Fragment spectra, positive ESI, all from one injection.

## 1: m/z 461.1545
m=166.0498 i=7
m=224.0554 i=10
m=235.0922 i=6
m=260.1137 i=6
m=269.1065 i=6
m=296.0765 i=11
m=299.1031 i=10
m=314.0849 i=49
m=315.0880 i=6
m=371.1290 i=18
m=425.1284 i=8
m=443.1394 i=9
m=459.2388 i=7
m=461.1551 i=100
Unassigned. Eluted at 2.8 min.

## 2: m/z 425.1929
m=116.0715 i=16 [C5H10NO2+]
m=120.0814 i=16 [C8H10N+]
m=132.0816 i=7 [C9H10N+]
m=198.0916 i=16 [C13H12NO+]
m=228.1033 i=7 [C14H14NO2+]
m=246.1130 i=15 [C14H16NO3+]
m=263.1397 i=12 [C14H19N2O3+]
m=264.1238 i=100 [C14H18NO4+]
m=265.1283 i=15
m=341.1502 i=51 [C19H21N2O4+ (loss of CH8O4)]
m=342.1540 i=11
m=389.1717 i=46 [C20H25N2O6+ (loss of 2 H2O)]
m=390.1743 i=10
m=407.1824 i=9 [C20H27N2O7+ (loss of H2O)]
C20H29N2O8+; most likely C20H28N2O8 as [M+H]+. No structure assigned. Confidence 0.99. Eluted at 2.9 min.
Ranked candidates for C20H28N2O8 [M+H]+: O=C(CNC(Cc1ccccc1)C(=O)N1CCCC1C(=O)O)C(O)C(O)C(O)CO (in silico): 0.19 | O=C(O)C1CCCN1C(=O)C(Cc1ccccc1)NCC1(O)OC(CO)C(O)C1O (in silico): 0.04 | not listed: 0.77

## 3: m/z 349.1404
m=144.0807 i=17 [C10H10N+]
m=168.0820 i=18 [C12H10N+]
m=170.0612 i=24 [C11H8NO+]
m=171.0916 i=18 [C11H11N2+]
m=180.0810 i=36 [C13H10N+]
m=208.0762 i=69 [C14H10NO+]
m=210.0916 i=17 [C14H12NO+]
m=211.0872 i=23 [C13H11N2O+]
m=212.1084 i=17 [C14H14NO+]
m=230.1189 i=22 [C14H16NO2+]
m=236.0714 i=23 [C15H10NO2+]
m=243.0772 i=20 [C13H11N2O3+]
m=254.0822 i=100 [C15H12NO3+ (loss of C2H9NO3)]
m=331.1290 i=50 [C17H19N2O5+ (loss of H2O)]
C17H21N2O6+; most likely C17H20N2O6 as [M+H]+. No structure assigned. Confidence 0.74. Eluted at 3.0 min.

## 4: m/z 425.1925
m=116.0712 i=15 [C5H10NO2+]
m=120.0814 i=14 [C8H10N+]
m=162.0921 i=7 [C10H12NO+]
m=198.0920 i=15 [C13H12NO+]
m=228.1027 i=7 [C14H14NO2+]
m=246.1132 i=15 [C14H16NO3+]
m=263.1393 i=12 [C14H19N2O3+]
m=264.1237 i=100 [C14H18NO4+]
m=265.1268 i=16
m=341.1503 i=45 [C19H21N2O4+ (loss of CH8O4)]
m=342.1534 i=10
m=389.1716 i=46 [C20H25N2O6+ (loss of 2 H2O)]
m=390.1747 i=11
m=407.1816 i=9 [C20H27N2O7+ (loss of H2O)]
C20H29N2O8+; most likely C20H28N2O8 as [M+H]+. No structure assigned. Likely class: Carboxylic acids and derivatives. Confidence 0.99. Eluted at 3.1 min.
Ranked candidates for C20H28N2O8 [M+H]+: O=C(CNC(Cc1ccccc1)C(=O)N1CCCC1C(=O)O)C(O)C(O)C(O)CO (in silico): 0.19 | O=C(O)C1CCCN1C(=O)C(Cc1ccccc1)NCC1(O)OC(CO)C(O)C1O (in silico): 0.04 | not listed: 0.77

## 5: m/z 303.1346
m=144.0815 i=10 [C10H10N+]
m=167.0624 i=6
m=185.0715 i=13 [C11H9N2O+]
m=211.0878 i=28 [C13H11N2O+ (loss of C3H8O3)]
m=212.0756 i=9
m=213.1034 i=26 [C13H13N2O+ (loss of C3H6O3)]
m=237.1031 i=11 [C15H13N2O+ (loss of CH6O3)]
m=239.0829 i=17 [C14H11N2O2+ (loss of C2H8O2)]
m=241.0986 i=34 [C14H13N2O2+ (loss of C2H6O2)]
m=255.1126 i=6
m=283.1094 i=31
m=284.1127 i=7
m=285.1248 i=100 [C16H17N2O3+ (loss of H2O)]
m=286.1282 i=13
C16H19N2O4+; most likely C16H18N2O4 as [M+H]+. No structure assigned. Confidence 0.90. Eluted at 3.1 min.

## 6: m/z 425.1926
m=116.0713 i=17 [C5H10NO2+]
m=120.0816 i=17 [C8H10N+]
m=198.0923 i=15 [C13H12NO+]
m=228.1021 i=9 [C14H14NO2+]
m=246.1127 i=16 [C14H16NO3+]
m=247.1186 i=7
m=263.1397 i=13 [C14H19N2O3+]
m=264.1238 i=100 [C14H18NO4+]
m=265.1270 i=17
m=341.1504 i=53 [C19H21N2O4+ (loss of CH8O4)]
m=342.1531 i=12
m=389.1714 i=47 [C20H25N2O6+ (loss of 2 H2O)]
m=390.1738 i=12
m=407.1812 i=9 [C20H27N2O7+ (loss of H2O)]
C20H29N2O8+; most likely C20H28N2O8 as [M+H]+. No structure assigned. Confidence 0.99. Eluted at 2.9 min.
Ranked candidates for C20H28N2O8 [M+H]+: O=C(CNC(Cc1ccccc1)C(=O)N1CCCC1C(=O)O)C(O)C(O)C(O)CO (in silico): 0.19 | O=C(O)C1CCCN1C(=O)C(Cc1ccccc1)NCC1(O)OC(CO)C(O)C1O (in silico): 0.04 | not listed: 0.77

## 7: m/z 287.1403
m=146.0987 i=11
m=170.0986 i=36
m=180.0831 i=11
m=182.0853 i=24 [C12H10N2+•]
m=193.0778 i=13
m=206.0845 i=16 [C14H10N2+•]
m=207.0903 i=13 [C11H13NO3+•]
m=208.1009 i=40 [C14H12N2+•]
m=209.1068 i=35
m=233.1074 i=15 [C16H13N2+ (loss of 3 H2O)]
m=251.1203 i=31
m=269.1299 i=100 [C16H17N2O2+ (loss of H2O)]
m=270.1321 i=19
m=287.1393 i=12 [C16H19N2O3+ precursor]
C16H19N2O3+; most likely C16H18N2O3 as [M+H]+. No structure assigned. Likely class: Harmala alkaloids. Confidence 0.97. Eluted at 3.1 min.
Ranked candidates for C16H18N2O3 [M+H]+: 5-(9H-pyrido[3,4-b]indol-1-yl)pentane-1,2,5-triol, OCC(O)CCC(O)c1nccc2c1[nH]c1ccccc12 (in silico): 0.07 | CC(C(O)CO)C(O)c1nccc2c1[nH]c1ccccc12 (in silico): 0.05 | OCC(O)C(O)CCc1nccc2c1[nH]c1ccccc12 (in silico): 0.03 | not listed: 0.85

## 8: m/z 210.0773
m=94.0303 i=11
m=106.0668 i=8
m=112.0399 i=58 [C5H6NO2+ (loss of C5H6O2)]
m=122.0249 i=19 [C6H4NO2+ (loss of C4H8O2)]
m=123.0261 i=4
m=132.0453 i=4 [C8H6NO+ (loss of C2H6O3)]
m=134.0604 i=6 [C8H8NO+ (loss of C2H4O3)]
m=138.0556 i=13 [C7H8NO2+ (loss of C3H4O2)]
m=140.0346 i=51 [C6H6NO3+ (loss of C4H6O)]
m=150.0556 i=100 [C8H8NO2+ (loss of C2H4O2)]
m=151.0603 i=9
m=164.0716 i=23 [C9H10NO2+ (loss of CH2O2)]
m=165.0737 i=4
C10H12NO4+; most likely C10H11NO4 as [M+H]+. No structure assigned. Confidence 0.98. Eluted at 2.8 min.

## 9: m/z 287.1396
m=170.0981 i=37 [C12H12N+]
m=182.0850 i=21 [C12H10N2+•]
m=193.0781 i=10
m=195.0919 i=9 [C13H11N2+ (loss of C3H8O3)]
m=206.0836 i=14
m=207.0915 i=9
m=208.0991 i=39
m=209.1075 i=32 [C14H13N2+ (loss of C2H6O3)]
m=216.1039 i=11
m=233.1086 i=17 [C16H13N2+ (loss of 3 H2O)]
m=251.1195 i=25 [C16H15N2O+ (loss of 2 H2O)]
m=269.1292 i=100 [C16H17N2O2+ (loss of H2O)]
m=270.1294 i=12
m=287.1414 i=8 [C16H19N2O3+ precursor]
C16H19N2O3+; most likely C16H18N2O3 as [M+H]+. No structure assigned. Confidence 0.97. Eluted at 3.1 min.
Ranked candidates for C16H18N2O3 [M+H]+: 5-(9H-pyrido[3,4-b]indol-1-yl)pentane-1,2,5-triol, OCC(O)CCC(O)c1nccc2c1[nH]c1ccccc12 (in silico): 0.07 | CC(C(O)CO)C(O)c1nccc2c1[nH]c1ccccc12 (in silico): 0.05 | OCC(O)C(O)CCc1nccc2c1[nH]c1ccccc12 (in silico): 0.03 | not listed: 0.85

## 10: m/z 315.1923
m=95.0614 i=9 [C5H7N2+]
m=109.0778 i=6
m=137.0710 i=19 [C7H9N2O+]
m=139.0497 i=5
m=140.0587 i=5 [C6H8N2O2+•]
m=152.1443 i=5 [C10H18N+]
m=155.0815 i=10 [C7H11N2O2+]
m=195.1136 i=15 [C10H15N2O2+]
m=209.1295 i=25 [C11H17N2O2+]
m=239.1394 i=9 [C12H19N2O3+ (loss of C3H8O2)]
m=251.1385 i=15
m=269.1512 i=22 [C13H21N2O4+ (loss of C2H6O)]
m=297.1834 i=6 [C15H25N2O4+ (loss of H2O)]
m=315.1927 i=100 [C15H27N2O5+ precursor]
C15H27N2O5+ fits the precursor and fragments; [M+H]+ of C15H26N2O5. Structure not assigned. Eluted at 2.9 min.

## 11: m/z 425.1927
m=116.0715 i=14 [C5H10NO2+]
m=120.0815 i=14 [C8H10N+]
m=132.0815 i=6 [C9H10N+]
m=198.0922 i=14 [C13H12NO+]
m=228.1031 i=8 [C14H14NO2+]
m=246.1132 i=15 [C14H16NO3+]
m=263.1396 i=12 [C14H19N2O3+]
m=264.1239 i=100 [C14H18NO4+]
m=265.1271 i=16
m=341.1506 i=46 [C19H21N2O4+ (loss of CH8O4)]
m=342.1531 i=10
m=389.1715 i=46 [C20H25N2O6+ (loss of 2 H2O)]
m=390.1749 i=10
m=407.1820 i=9 [C20H27N2O7+ (loss of H2O)]
C20H29N2O8+; most likely C20H28N2O8 as [M+H]+. No structure assigned. Confidence 0.99. Eluted at 3.1 min.
Ranked candidates for C20H28N2O8 [M+H]+: O=C(CNC(Cc1ccccc1)C(=O)N1CCCC1C(=O)O)C(O)C(O)C(O)CO (in silico): 0.19 | O=C(O)C1CCCN1C(=O)C(Cc1ccccc1)NCC1(O)OC(CO)C(O)C1O (in silico): 0.04 | not listed: 0.77

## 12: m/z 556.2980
m=116.0710 i=7 [C5H10NO2+]
m=209.0920 i=13 [C10H13N2O3+]
m=213.1242 i=100 [C10H17N2O3+]
m=214.1283 i=11
m=227.1031 i=29 [C10H15N2O4+]
m=228.1044 i=7
m=245.1147 i=8 [C10H17N2O5+]
m=264.1220 i=5
m=326.1722 i=7 [C15H24N3O5+]
m=331.1310 i=8
m=471.2270 i=7 [C24H31N4O6+ (loss of CH11NO3)]
m=475.1721 i=6
m=505.1849 i=6
m=523.1923 i=5
C25H42N5O9+; most likely C25H41N5O9 as [M+H]+. No structure assigned. Confidence 0.94. Eluted at 3.1 min.
Ranked candidates for C25H41N5O9 [M+H]+: CC(=O)NC(C(=O)NC(C(=O)NC(C(=O)N1CCCC1C(=O)N1CCCC1C(=O)O)C(C)C)C(C)O)C(C)O (in silico): 0.21 | not listed: 0.79

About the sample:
Source given for the study: food fermentation metagenome
Instrument: maXis
Study design: Untargeted LC-MS/MS metabolomics of a plate of fermented food samples (pickles, yogurt, tempeh, miso, bread, chocolate, salami and others) from the Global FoodOmics project. Samples are ethanol extracts with no designed treatment comparison; foods differ by type.
Preparation in this study: Standard ethanol extraction; C18 reversed-phase UHPLC, Bruker maXis Impact, positive polarity data-dependent LC-MS/MS.
Food description: 5 Fermented soybean chili paste back
Extract: ethanol
Dose: 10 uL injection
Method: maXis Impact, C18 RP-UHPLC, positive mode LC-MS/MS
Material: Soybean_derived_products
Dataset: GFOP - Food - Plate4 fermented
